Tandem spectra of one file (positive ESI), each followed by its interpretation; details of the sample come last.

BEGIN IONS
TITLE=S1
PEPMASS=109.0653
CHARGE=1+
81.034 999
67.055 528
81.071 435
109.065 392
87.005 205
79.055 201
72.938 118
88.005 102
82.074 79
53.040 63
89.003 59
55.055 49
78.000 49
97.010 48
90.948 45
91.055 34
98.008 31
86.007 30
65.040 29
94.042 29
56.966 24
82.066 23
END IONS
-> Fragments: 81.071 C6H9+, 81.034 C5H5O+, 67.055 C5H7+. Ion C7H9O+, likely [M+H]+ of C7H8O; structure open. Estimated probability 0.97. tR 9.3 min.
Ranked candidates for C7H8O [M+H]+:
2-Allylfuran, C=CCc1ccco1 6%
3-prop-2-enylfuran, C=CCc1ccoc1 4%
none of these 90%

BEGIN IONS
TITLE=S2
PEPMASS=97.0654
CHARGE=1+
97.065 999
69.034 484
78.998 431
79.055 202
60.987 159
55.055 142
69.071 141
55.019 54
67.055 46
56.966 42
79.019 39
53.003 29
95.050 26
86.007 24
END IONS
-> Fragments: 79.055 C6H7+, 69.034 C4H5O+. The ion is C6H9O+. May be an in-source fragment. Estimated probability 1.00. tR 9.3 min.

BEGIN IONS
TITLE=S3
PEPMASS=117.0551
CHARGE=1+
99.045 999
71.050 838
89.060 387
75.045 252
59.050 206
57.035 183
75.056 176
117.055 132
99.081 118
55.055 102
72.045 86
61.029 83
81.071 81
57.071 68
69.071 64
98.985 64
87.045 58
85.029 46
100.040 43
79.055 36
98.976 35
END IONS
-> Main product ions: 99.045 C5H7O2+, 71.050 C4H7O+. Ion C5H9O3+, likely [M+H]+ of C5H8O3; structure open. Estimated probability 0.89. tR 9.4 min.
Ranked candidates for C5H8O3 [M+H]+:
Levulinic acid, CC(=O)CCC(=O)O 12%
5-hydroxypentane-2,3-dione, CC(=O)C(=O)CCO 3%
none of these 85%

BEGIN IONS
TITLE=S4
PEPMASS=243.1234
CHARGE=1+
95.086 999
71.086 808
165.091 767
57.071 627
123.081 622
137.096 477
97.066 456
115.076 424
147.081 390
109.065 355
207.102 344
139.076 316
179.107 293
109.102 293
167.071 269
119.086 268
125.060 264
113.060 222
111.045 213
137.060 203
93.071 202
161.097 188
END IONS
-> Peaks explained: 165.091 C10H13O2+, 95.086 C7H11+, 71.086 C5H11+. Ion C12H19O5+, likely [M+H]+ of C12H18O5; structure open. Estimated probability 0.93. tR 9.4 min.

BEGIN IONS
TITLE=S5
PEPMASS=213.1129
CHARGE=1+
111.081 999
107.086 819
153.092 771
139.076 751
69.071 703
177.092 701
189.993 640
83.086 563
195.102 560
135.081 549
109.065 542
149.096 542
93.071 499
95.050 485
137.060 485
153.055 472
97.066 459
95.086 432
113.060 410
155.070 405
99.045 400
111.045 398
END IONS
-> Assigned ions: 153.092 C9H13O2+, 139.076 C8H11O2+, 111.081 C7H11O+, 107.086 C8H11+. Ion C11H17O4+, likely [M+H]+ of C11H16O4; structure open. Estimated probability 0.83. tR 9.5 min.

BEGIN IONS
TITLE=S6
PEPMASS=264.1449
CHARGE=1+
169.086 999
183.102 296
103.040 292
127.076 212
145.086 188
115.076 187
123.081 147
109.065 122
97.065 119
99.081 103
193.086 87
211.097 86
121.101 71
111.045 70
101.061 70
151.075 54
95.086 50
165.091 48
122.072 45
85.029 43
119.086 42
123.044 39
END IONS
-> Main product ions: 183.102 C10H15O3+, 169.086 C9H13O3+, 127.076 C7H11O2+, 103.040 C4H7O3+. Ion C11H22NO6+, likely [M+NH4]+ of C11H18O6; structure open. Estimated probability 0.96. tR 9.6 min.

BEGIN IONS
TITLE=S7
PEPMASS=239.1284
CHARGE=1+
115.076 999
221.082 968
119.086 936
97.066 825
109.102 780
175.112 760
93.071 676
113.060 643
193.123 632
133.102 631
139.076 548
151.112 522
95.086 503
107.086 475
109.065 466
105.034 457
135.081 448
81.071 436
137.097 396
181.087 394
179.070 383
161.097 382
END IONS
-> The ion is C13H19O4+. Estimated probability 1.00. tR 9.6 min.

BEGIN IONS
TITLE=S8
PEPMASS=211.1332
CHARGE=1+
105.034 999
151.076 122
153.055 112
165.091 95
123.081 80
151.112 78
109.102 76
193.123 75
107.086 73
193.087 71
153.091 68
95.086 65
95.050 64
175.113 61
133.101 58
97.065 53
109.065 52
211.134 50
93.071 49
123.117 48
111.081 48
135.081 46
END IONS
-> Peaks explained: 153.055 C8H9O3+, 151.076 C9H11O2+, 105.034 C7H5O+. The ion is C12H19O3+. Estimated probability 1.00. tR 9.7 min.

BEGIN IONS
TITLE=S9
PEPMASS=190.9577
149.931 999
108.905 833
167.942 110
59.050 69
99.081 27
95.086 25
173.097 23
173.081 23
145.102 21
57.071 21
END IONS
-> Unknown. tR 9.7 min.

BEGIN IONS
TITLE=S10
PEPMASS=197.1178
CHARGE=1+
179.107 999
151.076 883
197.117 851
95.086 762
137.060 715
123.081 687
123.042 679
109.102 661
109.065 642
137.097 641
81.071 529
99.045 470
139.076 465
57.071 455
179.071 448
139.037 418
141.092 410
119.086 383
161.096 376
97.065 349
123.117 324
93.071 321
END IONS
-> Fragments: 179.107 C11H15O2+, 151.076 C9H11O2+, 137.060 C8H9O2+, 95.086 C7H11+. Ion C11H17O3+, likely [M+H]+ of C11H16O3; structure open. Estimated probability 0.71. tR 9.7 min.

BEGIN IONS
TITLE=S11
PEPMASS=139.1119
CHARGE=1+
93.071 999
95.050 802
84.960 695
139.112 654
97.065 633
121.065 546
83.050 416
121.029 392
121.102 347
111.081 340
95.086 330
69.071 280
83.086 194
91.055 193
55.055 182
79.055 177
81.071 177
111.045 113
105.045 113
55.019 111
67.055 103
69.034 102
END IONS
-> Main product ions: 97.065 C6H9O+, 95.050 C6H7O+, 93.071 C7H9+. The ion is C9H15O+. Estimated probability 1.00. tR 9.7 min.

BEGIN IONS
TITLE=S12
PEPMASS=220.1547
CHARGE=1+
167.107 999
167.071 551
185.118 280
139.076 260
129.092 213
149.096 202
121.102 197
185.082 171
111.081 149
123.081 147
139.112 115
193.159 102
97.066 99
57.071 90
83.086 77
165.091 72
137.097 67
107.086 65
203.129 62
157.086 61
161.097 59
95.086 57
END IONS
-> Ion C10H22NO4+, likely [M+NH4]+ of C10H18O4; structure open. Estimated probability 0.91. tR 9.8 min.

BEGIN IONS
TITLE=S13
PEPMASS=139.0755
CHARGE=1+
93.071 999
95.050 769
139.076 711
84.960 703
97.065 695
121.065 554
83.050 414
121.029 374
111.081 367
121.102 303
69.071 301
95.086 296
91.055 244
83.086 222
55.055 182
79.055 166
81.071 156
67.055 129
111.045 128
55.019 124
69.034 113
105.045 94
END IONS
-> Fragments: 95.050 C6H7O+, 93.071 C7H9+. Ion C8H11O2+, likely [M+H]+ of C8H10O2; structure open. Estimated probability 0.96. tR 9.8 min.

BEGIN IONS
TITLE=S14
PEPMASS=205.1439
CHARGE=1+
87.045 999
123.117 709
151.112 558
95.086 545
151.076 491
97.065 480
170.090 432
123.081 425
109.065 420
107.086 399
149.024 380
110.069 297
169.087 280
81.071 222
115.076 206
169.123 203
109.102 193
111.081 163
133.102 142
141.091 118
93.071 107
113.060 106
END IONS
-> Fragment formulas: 151.112 C10H15O+, 123.117 C9H15+, 87.045 C4H7O2+. Ion C10H21O4+, likely [M+H]+ of C10H20O4; structure open. Estimated probability 0.95. tR 9.8 min.

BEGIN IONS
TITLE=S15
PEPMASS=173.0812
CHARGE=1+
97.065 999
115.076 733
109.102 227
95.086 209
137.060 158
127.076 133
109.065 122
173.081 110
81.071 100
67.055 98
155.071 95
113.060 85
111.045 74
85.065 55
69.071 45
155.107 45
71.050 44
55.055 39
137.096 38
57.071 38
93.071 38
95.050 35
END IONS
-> Fragments: 115.076 C6H11O2+, 97.065 C6H9O+. The ion is C8H13O4+. Estimated probability 0.99. tR 9.8 min.

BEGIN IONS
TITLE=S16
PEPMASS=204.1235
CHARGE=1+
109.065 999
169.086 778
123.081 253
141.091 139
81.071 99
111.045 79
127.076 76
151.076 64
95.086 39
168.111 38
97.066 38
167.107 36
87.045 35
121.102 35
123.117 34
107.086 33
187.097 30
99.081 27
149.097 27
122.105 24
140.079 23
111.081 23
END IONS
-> Peaks explained: 169.086 C9H13O3+, 123.081 C8H11O+, 109.065 C7H9O+. The ion is C9H18NO4+. Likely class: Lactones. Estimated probability 1.00. tR 9.8 min.

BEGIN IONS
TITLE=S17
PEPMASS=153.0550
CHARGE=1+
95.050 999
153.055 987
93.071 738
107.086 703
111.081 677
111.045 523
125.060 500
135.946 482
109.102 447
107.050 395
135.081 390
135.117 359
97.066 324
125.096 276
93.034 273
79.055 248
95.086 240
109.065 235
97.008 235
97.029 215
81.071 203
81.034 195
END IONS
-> Fragment formulas: 125.060 C7H9O2+, 111.045 C6H7O2+, 107.050 C7H7O+, 95.050 C6H7O+. The ion is C8H9O3+. Estimated probability 1.00. tR 9.8 min.

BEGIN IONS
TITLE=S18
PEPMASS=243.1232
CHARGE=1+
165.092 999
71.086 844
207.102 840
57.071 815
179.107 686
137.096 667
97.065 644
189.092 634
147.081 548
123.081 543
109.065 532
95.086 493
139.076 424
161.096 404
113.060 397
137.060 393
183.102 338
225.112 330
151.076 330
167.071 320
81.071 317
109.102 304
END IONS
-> Fragment formulas: 207.102 C12H15O3+, 179.107 C11H15O2+, 165.092 C10H13O2+, 137.096 C9H13O+, 71.086 C5H11+, 57.071 C4H9+. Ion C12H19O5+, likely [M+H]+ of C12H18O5; structure open. Estimated probability 0.92. tR 9.8 min.

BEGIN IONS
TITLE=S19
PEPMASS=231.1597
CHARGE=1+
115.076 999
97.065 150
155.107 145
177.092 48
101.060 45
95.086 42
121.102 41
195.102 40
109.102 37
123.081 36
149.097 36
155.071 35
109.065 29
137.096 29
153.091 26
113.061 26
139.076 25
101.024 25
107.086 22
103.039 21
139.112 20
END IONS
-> Fragment formulas: 155.107 C9H15O2+, 121.102 C9H13+, 115.076 C6H11O2+, 101.060 C5H9O2+, 97.065 C6H9O+, 95.086 C7H11+. Ion C12H23O4+, likely [M+H]+ of C12H22O4; structure open. Estimated probability 0.91. tR 9.9 min.

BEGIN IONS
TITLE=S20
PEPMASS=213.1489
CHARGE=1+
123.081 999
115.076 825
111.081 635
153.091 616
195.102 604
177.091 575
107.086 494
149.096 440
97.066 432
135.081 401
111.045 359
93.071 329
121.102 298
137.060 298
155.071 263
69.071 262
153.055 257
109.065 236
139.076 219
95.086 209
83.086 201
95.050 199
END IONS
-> Fragments: 153.091 C9H13O2+, 149.096 C10H13O+, 123.081 C8H11O+, 115.076 C6H11O2+, 111.081 C7H11O+, 107.086 C8H11+. Ion C12H21O3+, likely [M+H]+ of C12H20O3; structure open. Estimated probability 0.74. tR 9.9 min.

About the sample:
Source given for the study: C57BL/6
MS platform: Q-Exactive
Study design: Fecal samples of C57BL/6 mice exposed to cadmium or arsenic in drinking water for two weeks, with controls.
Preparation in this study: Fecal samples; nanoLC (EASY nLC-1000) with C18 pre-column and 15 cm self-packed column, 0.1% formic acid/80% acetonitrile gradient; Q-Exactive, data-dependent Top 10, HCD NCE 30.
Run details: method: nanoLC Q-Exactive positive DDA
Study: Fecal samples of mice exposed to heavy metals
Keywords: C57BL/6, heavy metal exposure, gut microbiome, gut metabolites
